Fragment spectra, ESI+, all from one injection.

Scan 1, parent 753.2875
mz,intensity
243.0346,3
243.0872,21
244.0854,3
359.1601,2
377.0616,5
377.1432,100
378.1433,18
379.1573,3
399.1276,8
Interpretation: The ion is C34H41N8O12+. Likely class: Pteridines and derivatives. Confidence 0.99. RT = 2.8 min.
Ranked candidates for C17H20N4O6 [2M+H]+: Riboflavin, Cc1cc2nc3c(=O)[nH]c(=O)nc-3n(CC(O)C(O)C(O)CO)c2cc1C, p=30% | Cc1cc2nc(-c3nnco3)c(=O)n(CC(O)C(O)C(O)CO)c2cc1C, p=5% | Cc1cc2nc3[nH]c(=O)n(CC(O)C(O)C(O)CO)c(=O)c3nc2cc1C, p=4% | Cc1cccc2c1nc1c(=O)n(C)c(=O)nc-1n2CC(O)C(O)C(O)CO, p=4% | something else, p=57%

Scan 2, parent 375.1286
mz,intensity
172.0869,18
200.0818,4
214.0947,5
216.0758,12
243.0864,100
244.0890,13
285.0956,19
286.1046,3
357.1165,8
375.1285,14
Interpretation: Likely formula C17H18N4O6 ([M+H]+, ion C17H19N4O6+). Confidence 0.96. RT = 2.9 min.
Ranked candidates for C17H18N4O6 [M+H]+: Cc1cc2nc3c(=O)[nH]c(=O)nc-3n(CC(O)C(O)C(=O)CO)c2cc1C, p=27% | Cc1cc2nc3c(=O)[nH]c(=O)nc-3n(CC3OC(O)C(O)C3O)c2cc1C, p=6% | something else, p=67%
Fragment ions: 172.0869 C10H10N3+ | 216.0758 C11H10N3O2+ | 357.1165 C17H17N4O5+ loss of H2O | 375.1285 precursor

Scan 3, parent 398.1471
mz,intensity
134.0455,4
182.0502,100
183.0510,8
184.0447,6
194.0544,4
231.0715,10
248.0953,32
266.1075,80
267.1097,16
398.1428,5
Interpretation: Likely formula C16H23N5O5S ([M+H]+, ion C16H24N5O5S+). Confidence 0.95. RT = 3.4 min.
Ranked candidates for C16H23N5O5S [M+H]+: 2-Methylthioribosyl-trans-zeatin, CSc1nc(NCC=C(C)CO)c2ncn(C3OC(CO)C(O)C3O)c2n1, p=48% | CSc1nc(NC(O)C=C(C)C)c2ncn(C3OC(CO)C(O)C3O)c2n1, p=4% | something else, p=48%
Fragment ions: 184.0447 C5H6N5O3+ | 194.0544 C8H8N3O3+ | 266.1075 C11H16N5OS+

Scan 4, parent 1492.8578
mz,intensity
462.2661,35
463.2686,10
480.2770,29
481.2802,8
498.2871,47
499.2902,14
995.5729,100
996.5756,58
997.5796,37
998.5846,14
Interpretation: Not annotated. RT = 4.1 min

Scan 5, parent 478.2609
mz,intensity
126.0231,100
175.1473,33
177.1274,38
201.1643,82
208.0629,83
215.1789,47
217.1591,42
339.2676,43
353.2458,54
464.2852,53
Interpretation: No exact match. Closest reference: Taurodeoxycholic acid, CC(CCC(=O)NCCS(=O)(=O)O)C1CCC2C3CCC4CC(O)CCC4(C)C3CC(O)C12C ([M+H-2H2O]+ 464.2829), shifted by +13.9793 (+O -H2). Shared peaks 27, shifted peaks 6. That gives C26H40NO5S+. The scaffold is a hypothesis. RT = 4.5 min.
Fragment ions: 126.0231 C2H8NO3S+ | 175.1473 C13H19+ | 177.1274 C12H17O+ | 201.1643 C15H21+ | 208.0629 C7H14NO4S+ | 215.1789 C16H23+ | 353.2458 C24H33O2+

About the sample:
Source given for the study: animalia
Mass spectrometer: maXis
Preparation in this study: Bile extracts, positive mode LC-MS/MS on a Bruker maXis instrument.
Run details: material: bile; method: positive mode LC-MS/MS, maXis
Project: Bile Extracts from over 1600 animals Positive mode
Tags: Bile Acids, Animals, Bile Salts
Accession: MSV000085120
